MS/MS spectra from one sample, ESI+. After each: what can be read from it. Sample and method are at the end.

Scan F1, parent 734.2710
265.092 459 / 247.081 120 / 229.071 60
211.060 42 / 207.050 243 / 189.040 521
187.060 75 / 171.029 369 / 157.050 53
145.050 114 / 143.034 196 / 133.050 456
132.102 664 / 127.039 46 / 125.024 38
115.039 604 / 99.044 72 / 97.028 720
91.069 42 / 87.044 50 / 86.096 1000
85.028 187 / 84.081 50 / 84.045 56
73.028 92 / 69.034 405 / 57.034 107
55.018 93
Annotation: Level 4: C28H48NO21+. Elutes at 1.1 min.
Assigned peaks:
- 55.018 = C3H3O+
- 57.034 = C3H5O+
- 69.034 = C4H5O+
- 73.028 = C3H5O2+
- 84.045 = C4H6NO+
- 84.081 = C5H10N+
- 85.028 = C4H5O2+
- 86.096 = C5H12N+
- 87.044 = C4H7O2+
- 97.028 = C5H5O2+
- 99.044 = C5H7O2+
- 115.039 = C5H7O3+
- 127.039 = C6H7O3+
- 132.102 = C6H14NO2+
- 133.050 = C5H9O4+
- 143.034 = C6H7O4+
- 145.050 = C6H9O4+
- 157.050 = C7H9O4+
- 171.029 = C7H7O5+
- 187.060 = C8H11O5+
- 189.040 = C7H9O6+
- 207.050 = C7H11O7+
- 211.060 = C10H11O5+
- 229.071 = C10H13O6+
- 247.081 = C10H15O7+
- 265.092 = C10H17O8+

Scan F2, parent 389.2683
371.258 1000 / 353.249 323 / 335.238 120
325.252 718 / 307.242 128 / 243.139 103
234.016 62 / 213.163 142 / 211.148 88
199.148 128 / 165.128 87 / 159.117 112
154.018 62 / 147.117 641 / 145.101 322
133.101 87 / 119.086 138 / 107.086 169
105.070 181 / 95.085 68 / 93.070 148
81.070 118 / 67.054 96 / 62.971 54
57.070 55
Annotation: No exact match. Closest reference: Carda-5,20(22)-dienolide, 3,14-dihydroxy-, (3beta,9xi)-, CC12CCC(O)CC1=CCC1C2CCC2(C)C(C3=CC(=O)OC3)CCC12O ([M+H]+ 373.2373), shifted by +16.0313 (+CH4). That gives C24H36O4 ([M+H]+). Treat the relationship as a lead only. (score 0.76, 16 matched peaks). Elutes at 6.6 min.
Assigned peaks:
- 67.054 = C5H7+
- 81.070 = C6H9+
- 93.070 = C7H9+
- 95.085 = C7H11+
- 105.070 = C8H9+
- 107.086 = C8H11+
- 119.086 = C9H11+
- 133.101 = C10H13+
- 145.101 = C11H13+
- 147.117 = C11H15+
- 159.117 = C12H15+
- 307.242 = C23H31+ loss of CH6O4
- 325.252 = C23H33O+ loss of CH2O2 + H2O
- 335.238 = C24H31O+ loss of 3 H2O
- 353.249 = C24H33O2+ loss of 2 H2O
- 371.258 = C24H35O3+ loss of H2O

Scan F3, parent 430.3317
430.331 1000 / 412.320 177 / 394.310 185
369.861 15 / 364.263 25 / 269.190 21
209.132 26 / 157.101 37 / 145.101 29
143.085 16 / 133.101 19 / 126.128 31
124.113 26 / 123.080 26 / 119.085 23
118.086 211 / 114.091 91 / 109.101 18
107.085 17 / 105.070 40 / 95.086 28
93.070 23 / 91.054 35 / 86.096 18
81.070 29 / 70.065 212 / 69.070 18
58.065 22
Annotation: Ion formula C27H44NO3+; adduct and structure open. (p = 1.00). Elutes at 5.0 min.
Assigned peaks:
- 58.065 = C3H8N+
- 69.070 = C5H9+
- 70.065 = C4H8N+
- 81.070 = C6H9+
- 86.096 = C5H12N+
- 91.054 = C7H7+
- 93.070 = C7H9+
- 95.086 = C7H11+
- 105.070 = C8H9+
- 107.085 = C8H11+
- 109.101 = C8H13+
- 114.091 = C6H12NO+
- 118.086 = C5H12NO2+
- 119.085 = C9H11+
- 123.080 = C8H11O+
- 124.113 = C8H14N+
- 126.128 = C8H16N+
- 133.101 = C10H13+
- 143.085 = C11H11+
- 145.101 = C11H13+
- 157.101 = C12H13+
- 209.132 = C16H17+
- 269.190 = C19H25O+ loss of C8H19NO2
- 364.263 = C25H34NO+ loss of C2H10O2
- 394.310 = C27H40NO+ loss of 2 H2O
- 412.320 = C27H42NO2+ loss of H2O
- 430.331 = precursor

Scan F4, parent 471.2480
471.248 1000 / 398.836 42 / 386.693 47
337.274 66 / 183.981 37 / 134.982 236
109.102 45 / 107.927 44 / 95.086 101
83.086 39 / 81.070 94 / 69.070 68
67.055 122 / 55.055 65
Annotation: Ion C22H41NaO7P+, likely [M+Na]+ of C22H41O7P; structure open. Class: Glycerophospholipids. (p = 0.94). Elutes at 9.1 min.
Assigned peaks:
- 55.055 = C4H7+
- 67.055 = C5H7+
- 69.070 = C5H9+
- 81.070 = C6H9+
- 83.086 = C6H11+
- 95.086 = C7H11+
- 109.102 = C8H13+
- 134.982 = CH5NaO4P+
- 337.274 = C21H37O3+ loss of CH4NaO4P
- 471.248 = precursor
Ranked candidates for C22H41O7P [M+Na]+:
- CCCCCC=CCC=CCCCCCCCC(=O)OCC(O)COP(=O)(O)OC (0.56)
- CCCCCC=CCC=CCCCCCCCC(=O)OC(CO)COP(=O)(O)OC (in silico) (0.04)
- something else (0.40)

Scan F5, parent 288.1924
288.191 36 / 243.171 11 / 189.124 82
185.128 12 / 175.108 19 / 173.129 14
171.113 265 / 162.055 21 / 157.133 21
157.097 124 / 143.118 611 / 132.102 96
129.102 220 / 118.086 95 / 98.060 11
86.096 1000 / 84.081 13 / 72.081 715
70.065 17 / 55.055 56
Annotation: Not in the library, but it fragments like Gly-Ile (CCC(C)C(NC(=O)CN)C(=O)O) offset by +99.0684 = +C5H9NO. Formula C13H25N3O4, [M+H]+. The scaffold is a hypothesis. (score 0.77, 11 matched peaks). Elutes at 3.7 min.
Assigned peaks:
- 55.055 = C4H7+
- 70.065 = C4H8N+
- 72.081 = C4H10N+
- 84.081 = C5H10N+
- 86.096 = C5H12N+
- 118.086 = C5H12NO2+ loss of C8H14N2O2
- 129.102 = C6H13N2O+ loss of C7H13NO3
- 132.102 = C6H14NO2+ loss of C7H12N2O2
- 143.118 = C7H15N2O+ loss of C6H11NO3
- 171.113 = C8H15N2O2+ loss of C5H11NO2
- 173.129 = C8H17N2O2+ loss of C5H9NO2
- 185.128 = C9H17N2O2+ loss of C4H9NO2
- 189.124 = C8H17N2O3+ loss of C5H9NO
- 243.171 = C12H23N2O3+ loss of CH3NO
- 288.191 = precursor

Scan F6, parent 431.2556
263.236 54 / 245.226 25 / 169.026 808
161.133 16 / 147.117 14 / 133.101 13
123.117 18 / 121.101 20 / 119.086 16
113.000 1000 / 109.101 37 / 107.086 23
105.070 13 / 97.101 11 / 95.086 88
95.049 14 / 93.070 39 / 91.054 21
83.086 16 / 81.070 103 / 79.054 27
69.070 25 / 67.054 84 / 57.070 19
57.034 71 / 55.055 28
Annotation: Ion formula C22H40O6P+; adduct and structure open. This ion alone may not settle the call. (p = 0.91). Elutes at 8.7 min.
Assigned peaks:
- 57.034 = C3H5O+
- 67.054 = C5H7+
- 81.070 = C6H9+
- 95.086 = C7H11+
- 113.000 = CH6O4P+
- 169.026 = C4H10O5P+
- 263.236 = C18H31O+ loss of C4H9O5P

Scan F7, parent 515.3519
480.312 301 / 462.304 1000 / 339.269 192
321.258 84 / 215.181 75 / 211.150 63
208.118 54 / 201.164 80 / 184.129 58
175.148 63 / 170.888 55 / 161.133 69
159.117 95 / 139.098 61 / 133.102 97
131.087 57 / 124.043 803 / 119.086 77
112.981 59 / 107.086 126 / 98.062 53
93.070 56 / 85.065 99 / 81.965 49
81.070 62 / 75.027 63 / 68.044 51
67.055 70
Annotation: Ion C27H51N2O5S+, likely [M+NH4]+ of C27H47NO5S; structure open. Class: Steroids and steroid derivatives. (p = 0.93). Elutes at 6.3 min.
Assigned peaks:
- 67.055 = C5H7+
- 75.027 = C3H7S+
- 81.070 = C6H9+
- 85.065 = C5H9O+
- 93.070 = C7H9+
- 107.086 = C8H11+
- 112.981 = C3HN2OS+
- 119.086 = C9H11+
- 124.043 = C3H10NO2S+
- 133.102 = C10H13+
- 159.117 = C12H15+
- 161.133 = C12H17+
- 175.148 = C13H19+
- 201.164 = C15H21+
- 208.118 = C8H18NO5+
- 339.269 = C24H35O+ loss of C3H16N2O4S
- 462.304 = C27H44NO3S+ loss of 2 H2O + NH3
Ranked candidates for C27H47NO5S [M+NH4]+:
- CC(CCC(=O)NCCS(C)(=O)=O)C1CCC2C3C(O)CC4CC(O)CCC4(C)C3CCC12C (0.47)
- CC(CCC(=O)NCCS(C)(=O)=O)C1CCC2C3CCC4CC(O)CCC4(C)C3CC(O)C12C (0.06)
- something else (0.47)

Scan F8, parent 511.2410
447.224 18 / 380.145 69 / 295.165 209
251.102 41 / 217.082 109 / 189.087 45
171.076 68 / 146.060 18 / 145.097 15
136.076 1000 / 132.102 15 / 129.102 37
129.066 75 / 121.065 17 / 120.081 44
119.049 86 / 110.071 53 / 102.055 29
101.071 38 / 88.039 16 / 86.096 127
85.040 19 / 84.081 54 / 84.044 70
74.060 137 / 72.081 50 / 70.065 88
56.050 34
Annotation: Ion C23H35N4O9+, likely [M+H]+ of C23H34N4O9; structure open. Class: Polypeptides. (p = 0.96). Elutes at 3.8 min.
Assigned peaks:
- 70.065 = C4H8N+
- 72.081 = C4H10N+
- 74.060 = C3H8NO+
- 84.044 = C4H6NO+
- 84.081 = C5H10N+
- 86.096 = C5H12N+
- 110.071 = C5H8N3+
- 119.049 = C8H7O+
- 120.081 = C8H10N+
- 129.066 = C5H9N2O2+
- 136.076 = C8H10NO+
- 171.076 = C7H11N2O3+
- 189.087 = C7H13N2O4+
- 217.082 = C8H13N2O5+
- 251.102 = C12H15N2O4+
- 295.165 = C15H23N2O4+
- 380.145 = C17H22N3O7+ loss of C6H13NO2
Ranked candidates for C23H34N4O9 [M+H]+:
- CC(C)CC(NC(=O)C(Cc1ccc(O)cc1)NC(=O)C(CC(=O)O)NC(=O)C(N)C(C)O)C(=O)O (in silico) (0.06)
- CCC(C)C(NC(=O)C(Cc1ccc(O)cc1)NC(=O)C(CC(=O)O)NC(=O)C(N)C(C)O)C(=O)O (in silico) (0.06)
- something else (0.88)

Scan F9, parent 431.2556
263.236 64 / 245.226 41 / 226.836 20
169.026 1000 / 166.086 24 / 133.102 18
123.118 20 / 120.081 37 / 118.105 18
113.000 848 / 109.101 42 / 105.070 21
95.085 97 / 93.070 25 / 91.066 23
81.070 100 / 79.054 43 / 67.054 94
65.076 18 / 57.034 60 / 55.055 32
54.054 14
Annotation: Ion formula C22H40O6P+; adduct and structure open. This ion alone may not settle the call. (p = 0.91). Elutes at 9.0 min.
Assigned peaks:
- 57.034 = C3H5O+
- 67.054 = C5H7+
- 79.054 = C6H7+
- 81.070 = C6H9+
- 95.085 = C7H11+
- 109.101 = C8H13+
- 113.000 = CH6O4P+
- 169.026 = C4H10O5P+
- 245.226 = C18H29+ loss of C4H11O6P
- 263.236 = C18H31O+ loss of C4H9O5P

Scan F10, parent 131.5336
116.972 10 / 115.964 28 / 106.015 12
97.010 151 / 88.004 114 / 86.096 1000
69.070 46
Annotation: No annotation. Elutes at 6.6 min.

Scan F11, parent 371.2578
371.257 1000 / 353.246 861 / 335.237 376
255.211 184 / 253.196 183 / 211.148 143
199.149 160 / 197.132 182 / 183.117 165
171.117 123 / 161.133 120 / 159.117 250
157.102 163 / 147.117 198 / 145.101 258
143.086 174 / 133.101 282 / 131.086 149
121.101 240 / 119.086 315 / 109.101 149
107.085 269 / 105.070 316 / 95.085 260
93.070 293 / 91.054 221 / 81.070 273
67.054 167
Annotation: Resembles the [M+H]+ spectrum of Resibufogenin (CC12CCC(O)CC1CCC1C2CCC2(C)C(c3ccc(=O)oc3)CC3OC312, m/z 385.2373); the precursor differs by +H2 -O. That gives C24H34O3 ([M+H]+). Suggests a carbonyl reduced to CH2. The scaffold is a hypothesis. Elutes at 5.0 min.
Assigned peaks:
- 67.054 = C5H7+
- 81.070 = C6H9+
- 91.054 = C7H7+
- 93.070 = C7H9+
- 95.085 = C7H11+
- 105.070 = C8H9+
- 107.085 = C8H11+
- 109.101 = C8H13+
- 119.086 = C9H11+
- 121.101 = C9H13+
- 131.086 = C10H11+
- 133.101 = C10H13+
- 143.086 = C11H11+
- 145.101 = C11H13+
- 147.117 = C11H15+
- 157.102 = C12H13+
- 159.117 = C12H15+
- 161.133 = C12H17+
- 171.117 = C13H15+
- 197.132 = C15H17+ loss of C9H18O3
- 199.149 = C15H19+ loss of C9H16O3
- 255.211 = C19H27+ loss of C5H8O3
- 335.237 = C24H31O+ loss of 2 H2O
- 353.246 = C24H33O2+ loss of H2O
- 371.257 = precursor

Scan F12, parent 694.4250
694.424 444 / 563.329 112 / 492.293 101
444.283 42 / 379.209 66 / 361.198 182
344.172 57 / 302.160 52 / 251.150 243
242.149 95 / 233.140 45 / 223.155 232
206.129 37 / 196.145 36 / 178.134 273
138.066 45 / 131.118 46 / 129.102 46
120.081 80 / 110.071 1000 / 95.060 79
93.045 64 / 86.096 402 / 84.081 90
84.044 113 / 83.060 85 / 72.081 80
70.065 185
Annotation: Ion C32H56N9O8+, likely [M+H]+ of C32H55N9O8; structure open. (p = 0.90). Elutes at 4.2 min.
Assigned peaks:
- 70.065 = C4H8N+
- 72.081 = C4H10N+
- 83.060 = C4H7N2+
- 84.044 = C4H6NO+
- 84.081 = C5H10N+
- 86.096 = C5H12N+
- 93.045 = C5H5N2+
- 95.060 = C5H7N2+
- 110.071 = C5H8N3+
- 120.081 = C8H10N+
- 129.102 = C6H13N2O+
- 131.118 = C6H15N2O+
- 138.066 = C6H8N3O+
- 178.134 = C10H16N3+
- 223.155 = C11H19N4O+
- 233.140 = C12H17N4O+
- 242.149 = C11H20N3O3+
- 251.150 = C12H19N4O2+
- 361.198 = C17H25N6O3+
- 492.293 = C23H38N7O5+
- 563.329 = C26H43N8O6+ loss of C6H13NO2
- 694.424 = precursor

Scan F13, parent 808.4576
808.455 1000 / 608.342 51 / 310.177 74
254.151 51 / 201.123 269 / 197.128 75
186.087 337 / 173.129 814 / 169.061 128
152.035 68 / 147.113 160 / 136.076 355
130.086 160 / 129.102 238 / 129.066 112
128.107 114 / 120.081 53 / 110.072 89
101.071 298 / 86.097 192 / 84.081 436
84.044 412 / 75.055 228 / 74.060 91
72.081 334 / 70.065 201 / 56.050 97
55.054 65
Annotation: Ion C37H62N9O11+, likely [M+H]+ of C37H61N9O11; structure open. (p = 0.91). Elutes at 3.4 min.
Assigned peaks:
- 55.054 = C4H7+
- 56.050 = C3H6N+
- 70.065 = C4H8N+
- 72.081 = C4H10N+
- 74.060 = C3H8NO+
- 75.055 = C2H7N2O+
- 84.044 = C4H6NO+
- 84.081 = C5H10N+
- 86.097 = C5H12N+
- 101.071 = C4H9N2O+
- 110.072 = C5H8N3+
- 120.081 = C8H10N+
- 128.107 = C7H14NO+
- 129.066 = C5H9N2O2+
- 129.102 = C6H13N2O+
- 130.086 = C6H12NO2+
- 136.076 = C8H10NO+
- 147.113 = C6H15N2O2+
- 152.035 = C7H6NO3+
- 169.061 = C7H9N2O3+
- 173.129 = C8H17N2O2+
- 186.087 = C7H12N3O3+
- 197.128 = C10H17N2O2+
- 201.123 = C9H17N2O3+
- 254.151 = C12H20N3O3+
- 808.455 = precursor

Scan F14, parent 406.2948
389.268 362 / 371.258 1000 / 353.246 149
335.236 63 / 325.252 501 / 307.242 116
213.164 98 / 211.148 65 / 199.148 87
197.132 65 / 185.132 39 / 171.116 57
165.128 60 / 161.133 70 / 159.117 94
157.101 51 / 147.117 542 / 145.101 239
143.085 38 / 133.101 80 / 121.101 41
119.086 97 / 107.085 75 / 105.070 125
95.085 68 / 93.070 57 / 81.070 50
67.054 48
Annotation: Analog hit: 12-Ketolithocholic acid | CC(CCC(=O)O)C1CCC2C3CCC4CC(O)CCC4(C)C3CC(=O)C12C | [M+NH4]+ | delta -2.0157 | -H2. Ion C24H40NO4+, neutral C24H36O4. Treat the relationship as a lead only. Elutes at 6.5 min.
Assigned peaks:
- 67.054 = C5H7+
- 81.070 = C6H9+
- 93.070 = C7H9+
- 95.085 = C7H11+
- 105.070 = C8H9+
- 107.085 = C8H11+
- 119.086 = C9H11+
- 121.101 = C9H13+
- 133.101 = C10H13+
- 143.085 = C11H11+
- 145.101 = C11H13+
- 147.117 = C11H15+
- 157.101 = C12H13+
- 159.117 = C12H15+
- 161.133 = C12H17+
- 171.116 = C13H15+
- 185.132 = C14H17+
- 197.132 = C15H17+
- 199.148 = C15H19+
- 211.148 = C16H19+ loss of C8H21NO4
- 213.164 = C16H21+ loss of C8H19NO4
- 307.242 = C23H31+ loss of CH9NO4
- 335.236 = C24H31O+ loss of H9NO3
- 353.246 = C24H33O2+ loss of 2 H2O + NH3
- 371.258 = C24H35O3+ loss of H2O + NH3
- 389.268 = C24H37O4+ loss of NH3

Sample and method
Organism: Mus musculus
Instrument: Q Exactive
Study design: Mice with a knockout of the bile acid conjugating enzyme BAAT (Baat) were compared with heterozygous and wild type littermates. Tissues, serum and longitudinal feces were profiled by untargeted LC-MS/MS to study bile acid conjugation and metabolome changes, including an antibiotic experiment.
Extract: 70% methanol
Material: cecum
Title: BAAT knockout mouse metabolome
Tags: Mouse, bile acid, BAAT
Accession: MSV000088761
